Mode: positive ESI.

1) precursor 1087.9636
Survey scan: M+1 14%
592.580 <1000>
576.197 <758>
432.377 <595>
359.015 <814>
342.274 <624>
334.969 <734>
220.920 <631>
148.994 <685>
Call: No confident match or formula. RT 1231 s. CE 30.

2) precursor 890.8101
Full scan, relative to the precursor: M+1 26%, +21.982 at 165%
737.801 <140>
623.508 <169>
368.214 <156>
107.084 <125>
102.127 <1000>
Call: No annotation. RT 1231 s. CE 30.

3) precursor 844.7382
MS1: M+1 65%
601.519 <772> C39H69O4+
599.501 <110> C39H67O4+
585.486 <152> C38H65O4+
575.503 <230> C37H67O4+
573.488 <610> C37H65O4+
547.472 <1000> C35H63O4+
545.457 <916> C35H61O4+
265.252 <107> C18H33O+
263.236 <130> C18H31O+
149.132 <109> C11H17+
135.117 <250> C10H15+
123.117 <224> C9H15+
121.101 <324> C9H13+
109.101 <350> C8H13+
107.085 <118> C8H11+
97.101 <219> C7H13+
95.085 <544> C7H11+
93.070 <117> C7H9+
Call: [M+NH4]+ of TG 50:4, C53H94O6 (rule-based lipid annotation). Only the total of carbons and double bonds is known. RT 1227 s. CE 30.

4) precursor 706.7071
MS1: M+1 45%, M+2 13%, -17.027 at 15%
407.426 <210>
389.413 <463> C28H53+
265.252 <264> C18H33O+
247.243 <68>
165.165 <107>
151.148 <157> C11H19+
139.149 <92> C10H19+
137.132 <271> C10H17+
125.133 <200> C9H17+
123.117 <541> C9H15+
111.117 <470> C8H15+
109.101 <1000> C8H13+
97.101 <815> C7H13+
95.085 <857> C7H11+
88.112 <111>
85.101 <229> C6H13+
83.085 <732> C6H11+
81.070 <514> C6H9+
Call: C46H92NO3+; most likely C46H88O3 as [M+NH4]+. No structure assigned. RT 1231 s. CE 30.

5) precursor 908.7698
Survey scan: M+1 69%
623.504 <792> C41H67O4+
613.520 <243>
611.504 <634> C40H67O4+
587.503 <1000> C38H67O4+
585.488 <176> C38H65O4+
287.237 <307> C20H31O+
175.148 <171> C13H19+
161.132 <286> C12H17+
147.116 <208> C11H15+
135.117 <301> C10H15+
133.101 <217> C10H13+
123.116 <187> C9H15+
121.101 <423> C9H13+
119.085 <275> C9H11+
109.101 <353> C8H13+
107.085 <281> C8H11+
105.069 <209> C8H9+
95.085 <614> C7H11+
Call: triacylglycerol; TG 55:7; C58H98O6; [M+NH4]+. RT 1231 s. CE 30.

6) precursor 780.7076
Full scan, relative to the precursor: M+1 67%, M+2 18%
563.505 <193>
549.488 <438> C35H65O4+
537.488 <117> C34H65O4+
535.473 <363> C34H63O4+
523.471 <142> C33H63O4+
522.460 <101>
521.456 <1000> C33H61O4+
509.454 <290>
507.446 <130>
495.441 <324> C31H59O4+
481.426 <312>
137.133 <88> C10H17+
123.117 <144> C9H15+
111.117 <102> C8H15+
109.101 <259> C8H13+
97.101 <177> C7H13+
95.085 <328> C7H11+
83.085 <173> C6H11+
Call: Lipid: TG 45:1 (C48H90O6, [M+NH4]+). RT 1228 s. CE 30.

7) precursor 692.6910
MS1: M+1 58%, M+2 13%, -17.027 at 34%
181.195 <163> C13H25+
166.104 <196>
137.133 <194> C10H17+
125.132 <256> C9H17+
123.116 <351> C9H15+
111.116 <260> C8H15+
109.101 <882> C8H13+
102.127 <212>
97.101 <787> C7H13+
95.086 <1000> C7H11+
88.112 <219>
85.101 <330> C6H13+
83.086 <749> C6H11+
81.070 <557> C6H9+
Call: Ion formula probably C45H90NO3+. RT 1228 s. CE 30.

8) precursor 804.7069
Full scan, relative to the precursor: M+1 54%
575.503 <240> C37H67O4+
548.475 <84>
547.472 <1000> C35H63O4+
519.441 <452> C33H59O4+
325.274 <180> C20H37O3+
297.242 <90> C18H33O3+
233.226 <45> C17H29+
223.205 <101> C15H27O+
205.195 <98> C15H25+
149.132 <81> C11H17+
135.117 <167> C10H15+
123.117 <80> C9H15+
121.101 <156> C9H13+
111.117 <46> C8H15+
109.101 <118> C8H13+
107.085 <52> C8H11+
97.101 <87> C7H13+
95.085 <139> C7H11+
Call: [M+NH4]+ of TG 47:3, C50H90O6 (rule-based lipid annotation). RT 1227 s. CE 30.

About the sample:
Sample origin: Caenorhabditis elegans
Instrument: Thermo Orbitrap ID-X Tribrid
Medium: NGM plates with OP50, 51 mM NaCl
Method: positive mode lipidomics, C18
Material: whole worms (day 1 adults)
Time: day 1 adult
Genotype: osm-8(dr170) mutant
Run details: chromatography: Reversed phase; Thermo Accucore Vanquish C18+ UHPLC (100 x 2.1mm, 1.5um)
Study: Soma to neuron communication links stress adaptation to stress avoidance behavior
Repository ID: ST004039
